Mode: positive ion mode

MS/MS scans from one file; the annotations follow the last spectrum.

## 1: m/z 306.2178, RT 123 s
Main peaks (over 10%) at m/z 100.0757 [C5H10NO+]	176.1072 [C11H14NO+]	177.1105	306.2176 [precursor].
Other peaks (up to 10%) at m/z 70.0654 [C4H8N+]	86.0965 [C5H12N+]	114.0915 [C6H12NO+]	120.0809 [C8H10N+]	188.0710	289.1904 [C17H25N2O2+ loss of NH3].
## 2: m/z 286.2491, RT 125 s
Main peaks (over 10%) at m/z 86.0965 [C5H12N+]	114.0916 [C6H12NO+]	143.1182 [C7H15N2O+]	286.2490 [precursor].
Other peaks (up to 10%) at m/z 72.0811 [C4H10N+]	115.0949	116.0708 [C5H10NO2+]	129.1024 [C6H13N2O+]	142.1230 [C8H16NO+]	156.1384 [C9H18NO+].
## 3: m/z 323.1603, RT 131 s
Main peaks (over 10%) at m/z 70.0655 [C4H8N+]	72.0810 [C4H10N+]	84.0809 [C5H10N+]	86.0966 [C5H12N+]	110.0715	120.0810 [C8H10N+]	130.0866 [C6H12NO2+]	211.1059	225.1212	323.1600 [precursor].
## 4: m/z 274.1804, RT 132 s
Main peaks (over 10%) at m/z 213.1277 [C15H17O+ loss of C2H7NO]	274.1802 [precursor].
Other peaks (up to 10%) at m/z 86.0965 [C5H12N+]	171.0806 [C12H11O+]	172.0838	211.1120 [C15H15O+ loss of C2H9NO]	212.1153	214.1310	231.1380 [C15H19O2+ loss of C2H5N]	239.1429 [C17H19O+ loss of H2O + NH3].
## 5: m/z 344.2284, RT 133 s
Main peaks (over 10%) at m/z 70.0655	72.0811	84.0809	86.0966	89.0598 [C4H9O2+]	133.0862 [C6H13O3+]	177.1127 [C8H17O4+]	187.1082	201.1239	327.2011 [C14H31O8+ loss of NH3].

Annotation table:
1 (306.2178): Composition C17H28N3O2+; not identified further.
2 (286.2491): Composition C15H32N3O2+; not identified further.
3 (323.1603): C16H23N2O5+; most likely C16H22N2O5 as [M+H]+. No structure assigned.
4 (274.1804): Composition C17H24NO2+; not identified further.
5 (344.2284): Composition C14H34NO8+; not identified further.
